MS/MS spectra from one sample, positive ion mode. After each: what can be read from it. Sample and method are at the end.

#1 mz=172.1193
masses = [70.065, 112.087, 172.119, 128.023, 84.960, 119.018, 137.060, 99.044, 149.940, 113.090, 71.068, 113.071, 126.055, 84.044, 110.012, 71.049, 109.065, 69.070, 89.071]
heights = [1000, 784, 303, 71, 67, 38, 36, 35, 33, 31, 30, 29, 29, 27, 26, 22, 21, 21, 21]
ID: Assigned ions: 112.087 C5H10N3+, 70.065 C4H8N+. Composition C6H14N5O+; not identified further. (p = 0.98). tR 21 s.

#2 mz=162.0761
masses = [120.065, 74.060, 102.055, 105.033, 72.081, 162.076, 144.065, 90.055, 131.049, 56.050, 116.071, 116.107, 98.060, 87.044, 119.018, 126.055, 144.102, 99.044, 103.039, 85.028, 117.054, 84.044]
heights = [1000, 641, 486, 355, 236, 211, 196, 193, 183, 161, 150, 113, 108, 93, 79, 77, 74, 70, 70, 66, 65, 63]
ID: Fragments: 144.065 C6H10NO3+, 120.065 C4H10NO3+, 102.055 C4H8NO2+, 90.055 C3H8NO2+, 74.060 C3H8NO+, 72.081 C4H10N+. C6H12NO4+; most likely C6H11NO4 as [M+H]+. No structure assigned. Likely class: Carboxylic acids and derivatives. (p = 0.97). tR 23 s.

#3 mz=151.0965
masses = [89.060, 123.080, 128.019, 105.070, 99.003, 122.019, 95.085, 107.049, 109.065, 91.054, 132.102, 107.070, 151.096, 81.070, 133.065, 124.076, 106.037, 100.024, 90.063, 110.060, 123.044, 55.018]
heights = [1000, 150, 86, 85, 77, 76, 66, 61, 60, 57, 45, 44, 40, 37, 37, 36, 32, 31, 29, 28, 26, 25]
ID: C6H15O4+; most likely C6H14O4 as [M+H]+. No structure assigned. (p = 0.95). tR 25 s.
Structure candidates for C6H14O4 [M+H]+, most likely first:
- Triethylene glycol, OCCOCCOCCO, p=0.32
- not listed, p=0.68

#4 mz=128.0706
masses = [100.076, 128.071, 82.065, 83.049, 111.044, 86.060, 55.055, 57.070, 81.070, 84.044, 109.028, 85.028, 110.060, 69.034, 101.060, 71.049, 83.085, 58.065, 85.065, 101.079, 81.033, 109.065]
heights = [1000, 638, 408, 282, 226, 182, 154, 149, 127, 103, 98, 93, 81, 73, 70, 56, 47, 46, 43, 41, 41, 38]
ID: Fragments: 100.076 C5H10NO+, 82.065 C5H8N+. Composition C6H10NO2+; not identified further. (p = 0.98). tR 28 s.

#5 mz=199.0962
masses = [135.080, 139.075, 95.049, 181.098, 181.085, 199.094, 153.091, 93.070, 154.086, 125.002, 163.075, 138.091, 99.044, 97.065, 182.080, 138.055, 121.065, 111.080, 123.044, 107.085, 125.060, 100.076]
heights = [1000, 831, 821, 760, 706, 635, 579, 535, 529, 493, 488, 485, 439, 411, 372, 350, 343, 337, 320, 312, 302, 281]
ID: No annotation. tR 30 s.

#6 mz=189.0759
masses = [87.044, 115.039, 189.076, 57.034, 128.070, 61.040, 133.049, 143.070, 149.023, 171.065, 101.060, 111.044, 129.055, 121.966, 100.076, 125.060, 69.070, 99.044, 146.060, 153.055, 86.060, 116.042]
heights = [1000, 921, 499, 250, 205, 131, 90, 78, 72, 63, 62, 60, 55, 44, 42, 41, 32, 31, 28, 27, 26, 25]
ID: Main product ions: 115.039 C5H7O3+, 87.044 C4H7O2+. Composition C8H13O5+; not identified further. (p = 0.99). tR 30 s.

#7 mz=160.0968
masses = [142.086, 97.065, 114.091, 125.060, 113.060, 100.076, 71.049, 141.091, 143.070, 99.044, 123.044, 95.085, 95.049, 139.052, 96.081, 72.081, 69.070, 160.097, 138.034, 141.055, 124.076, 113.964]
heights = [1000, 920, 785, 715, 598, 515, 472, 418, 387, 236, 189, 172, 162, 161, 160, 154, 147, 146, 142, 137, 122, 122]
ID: Composition C7H14NO3+; not identified further. (p = 1.00). tR 32 s.

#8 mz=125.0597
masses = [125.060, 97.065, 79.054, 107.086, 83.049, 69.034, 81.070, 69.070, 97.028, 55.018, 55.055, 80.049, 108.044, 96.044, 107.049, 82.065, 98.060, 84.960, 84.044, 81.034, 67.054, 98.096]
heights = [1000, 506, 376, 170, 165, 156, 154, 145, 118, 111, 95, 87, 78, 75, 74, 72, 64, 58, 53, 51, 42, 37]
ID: Composition C7H9O2+; not identified further. (p = 1.00). tR 33 s.

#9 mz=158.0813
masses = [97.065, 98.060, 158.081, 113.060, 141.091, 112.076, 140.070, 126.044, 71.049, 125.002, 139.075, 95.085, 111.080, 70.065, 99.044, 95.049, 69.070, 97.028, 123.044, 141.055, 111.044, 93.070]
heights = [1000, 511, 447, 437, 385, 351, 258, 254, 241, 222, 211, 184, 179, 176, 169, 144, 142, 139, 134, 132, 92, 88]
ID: C7H12NO3+; most likely C7H11NO3 as [M+H]+. No structure assigned. (p = 0.76). tR 35 s.

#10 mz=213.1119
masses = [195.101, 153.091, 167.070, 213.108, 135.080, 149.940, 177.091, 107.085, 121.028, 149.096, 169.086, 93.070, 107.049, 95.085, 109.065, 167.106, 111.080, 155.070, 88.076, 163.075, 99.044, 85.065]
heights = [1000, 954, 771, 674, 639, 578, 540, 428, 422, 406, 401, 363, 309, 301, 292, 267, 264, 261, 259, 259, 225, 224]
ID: No confident match or formula. tR 73 s.

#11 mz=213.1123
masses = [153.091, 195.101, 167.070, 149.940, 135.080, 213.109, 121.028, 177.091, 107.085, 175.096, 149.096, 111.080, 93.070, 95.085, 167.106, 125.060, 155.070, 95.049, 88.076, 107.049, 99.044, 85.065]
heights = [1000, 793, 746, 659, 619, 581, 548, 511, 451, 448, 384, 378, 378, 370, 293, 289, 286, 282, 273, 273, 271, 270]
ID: Unassigned. tR 84 s.

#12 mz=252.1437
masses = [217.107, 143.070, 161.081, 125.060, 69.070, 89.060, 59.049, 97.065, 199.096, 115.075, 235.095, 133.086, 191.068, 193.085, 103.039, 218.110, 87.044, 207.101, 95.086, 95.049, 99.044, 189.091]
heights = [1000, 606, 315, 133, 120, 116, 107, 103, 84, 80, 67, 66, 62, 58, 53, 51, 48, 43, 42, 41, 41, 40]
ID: Fragment formulas: 217.107 C10H17O5+, 161.081 C7H13O4+, 143.070 C7H11O3+, 125.060 C7H9O2+, 89.060 C4H9O2+, 69.070 C5H9+. C10H22NO6+; most likely C10H18O6 as [M+NH4]+. No structure assigned. (p = 0.97). tR 88 s.
Structure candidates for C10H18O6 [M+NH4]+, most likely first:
- 7-(2,3-dihydroxypropoxy)-7-oxoheptanoic acid, O=C(O)CCCCCC(=O)OCC(O)CO (in silico), p=0.13
- O=C(O)CCCCCC(=O)OC(CO)CO (in silico), p=0.05
- not listed, p=0.82

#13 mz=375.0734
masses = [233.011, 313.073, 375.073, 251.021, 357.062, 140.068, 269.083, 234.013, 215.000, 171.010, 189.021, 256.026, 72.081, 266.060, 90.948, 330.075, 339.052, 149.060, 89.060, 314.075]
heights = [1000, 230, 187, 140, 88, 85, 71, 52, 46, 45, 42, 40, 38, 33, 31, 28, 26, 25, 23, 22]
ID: No confident match or formula. tR 91 s.

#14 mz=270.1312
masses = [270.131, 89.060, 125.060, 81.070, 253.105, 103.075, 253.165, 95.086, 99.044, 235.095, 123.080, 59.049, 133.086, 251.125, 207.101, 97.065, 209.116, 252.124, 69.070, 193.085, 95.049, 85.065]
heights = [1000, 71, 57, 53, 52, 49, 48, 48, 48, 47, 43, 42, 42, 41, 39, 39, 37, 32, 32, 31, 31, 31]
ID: Composition C11H21NNaO5+; not identified further. Another ion of the same compound would help confirm this. (p = 0.93). tR 92 s.

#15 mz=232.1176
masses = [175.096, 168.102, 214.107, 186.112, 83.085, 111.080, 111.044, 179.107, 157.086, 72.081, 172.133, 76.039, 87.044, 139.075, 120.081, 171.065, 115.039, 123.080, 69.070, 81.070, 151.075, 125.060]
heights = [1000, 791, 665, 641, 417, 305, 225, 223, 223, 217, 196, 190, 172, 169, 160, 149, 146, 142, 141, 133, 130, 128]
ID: Peaks explained: 214.107 C10H16NO4+, 186.112 C9H16NO3+, 175.096 C8H15O4+, 168.102 C9H14NO2+, 111.080 C7H11O+, 83.085 C6H11+. Composition C10H18NO5+; not identified further. (p = 1.00). tR 94 s.

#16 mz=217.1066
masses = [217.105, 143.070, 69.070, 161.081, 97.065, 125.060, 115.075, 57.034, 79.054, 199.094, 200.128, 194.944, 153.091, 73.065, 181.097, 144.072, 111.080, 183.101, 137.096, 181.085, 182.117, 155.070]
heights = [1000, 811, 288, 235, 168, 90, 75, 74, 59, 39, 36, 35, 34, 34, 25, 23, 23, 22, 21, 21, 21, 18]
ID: No confident match or formula. tR 97 s.

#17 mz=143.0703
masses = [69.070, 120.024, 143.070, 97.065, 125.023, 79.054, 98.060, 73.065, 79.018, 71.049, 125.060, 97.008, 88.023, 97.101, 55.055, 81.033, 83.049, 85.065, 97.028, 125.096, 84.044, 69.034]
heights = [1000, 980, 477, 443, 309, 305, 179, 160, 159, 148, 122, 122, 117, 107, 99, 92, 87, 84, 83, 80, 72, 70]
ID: Peaks explained: 97.065 C6H9O+, 69.070 C5H9+. Composition C7H11O3+; not identified further. (p = 0.99). tR 99 s.

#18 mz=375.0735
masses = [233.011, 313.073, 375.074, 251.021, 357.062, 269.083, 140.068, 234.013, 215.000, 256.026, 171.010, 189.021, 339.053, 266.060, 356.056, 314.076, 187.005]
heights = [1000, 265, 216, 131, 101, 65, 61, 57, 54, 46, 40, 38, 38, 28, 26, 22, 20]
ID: Unknown. tR 102 s.

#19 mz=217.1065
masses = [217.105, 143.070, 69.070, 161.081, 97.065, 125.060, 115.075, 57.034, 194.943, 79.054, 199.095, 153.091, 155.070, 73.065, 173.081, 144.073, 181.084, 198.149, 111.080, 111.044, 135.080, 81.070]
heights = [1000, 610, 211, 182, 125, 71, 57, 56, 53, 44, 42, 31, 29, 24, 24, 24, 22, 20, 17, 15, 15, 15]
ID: Unassigned. tR 108 s.

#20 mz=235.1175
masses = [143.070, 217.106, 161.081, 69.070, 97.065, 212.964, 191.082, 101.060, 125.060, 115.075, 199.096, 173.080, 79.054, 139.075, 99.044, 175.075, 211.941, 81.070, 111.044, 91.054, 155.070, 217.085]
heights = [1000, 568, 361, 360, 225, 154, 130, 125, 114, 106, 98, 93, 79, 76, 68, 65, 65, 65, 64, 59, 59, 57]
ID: Composition C10H19O6+; not identified further. (p = 1.00). tR 128 s.

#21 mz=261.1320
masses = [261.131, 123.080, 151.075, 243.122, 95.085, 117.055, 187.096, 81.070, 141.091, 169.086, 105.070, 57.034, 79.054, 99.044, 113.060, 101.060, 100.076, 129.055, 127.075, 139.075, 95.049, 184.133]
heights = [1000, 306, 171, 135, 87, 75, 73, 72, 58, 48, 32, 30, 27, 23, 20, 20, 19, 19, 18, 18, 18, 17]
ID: No confident match or formula. tR 134 s.

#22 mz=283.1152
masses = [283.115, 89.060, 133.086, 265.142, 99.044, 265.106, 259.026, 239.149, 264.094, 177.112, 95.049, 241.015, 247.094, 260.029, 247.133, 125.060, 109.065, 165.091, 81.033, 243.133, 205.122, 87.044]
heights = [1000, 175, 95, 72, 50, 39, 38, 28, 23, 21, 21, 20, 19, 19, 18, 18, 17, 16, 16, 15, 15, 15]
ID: Composition C12H20NaO6+; not identified further. Another ion of the same compound would help confirm this. (p = 0.94). tR 139 s.

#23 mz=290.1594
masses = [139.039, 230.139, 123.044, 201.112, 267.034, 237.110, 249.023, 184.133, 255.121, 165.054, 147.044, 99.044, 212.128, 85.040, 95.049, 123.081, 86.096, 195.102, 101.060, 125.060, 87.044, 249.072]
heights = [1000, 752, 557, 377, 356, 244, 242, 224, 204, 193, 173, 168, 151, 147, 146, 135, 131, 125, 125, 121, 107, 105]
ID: C13H24NO6+; most likely C13H23NO6 as [M+H]+. No structure assigned. Likely class: Carboxylic acids and derivatives. (p = 0.91). tR 141 s.

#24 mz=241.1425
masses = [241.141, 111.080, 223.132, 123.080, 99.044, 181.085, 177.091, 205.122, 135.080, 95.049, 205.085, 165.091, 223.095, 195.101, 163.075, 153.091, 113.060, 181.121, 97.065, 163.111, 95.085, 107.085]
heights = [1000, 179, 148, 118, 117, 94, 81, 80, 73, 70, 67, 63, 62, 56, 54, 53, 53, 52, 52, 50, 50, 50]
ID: Not annotated. tR 142 s.

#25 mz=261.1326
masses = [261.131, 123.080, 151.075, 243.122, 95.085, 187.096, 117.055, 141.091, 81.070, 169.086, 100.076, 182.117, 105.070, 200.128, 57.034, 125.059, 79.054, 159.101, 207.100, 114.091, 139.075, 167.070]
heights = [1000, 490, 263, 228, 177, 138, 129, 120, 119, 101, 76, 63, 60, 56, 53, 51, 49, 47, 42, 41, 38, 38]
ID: No annotation. tR 145 s.

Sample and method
Source given for the study: built environment
MS platform: Q Exactive
Sample: extract: 50% ethanol; material: metal surface swab; setting: office building; method: C18 positive ESI Q Exactive Plus; surface location: stair_handrail
Study: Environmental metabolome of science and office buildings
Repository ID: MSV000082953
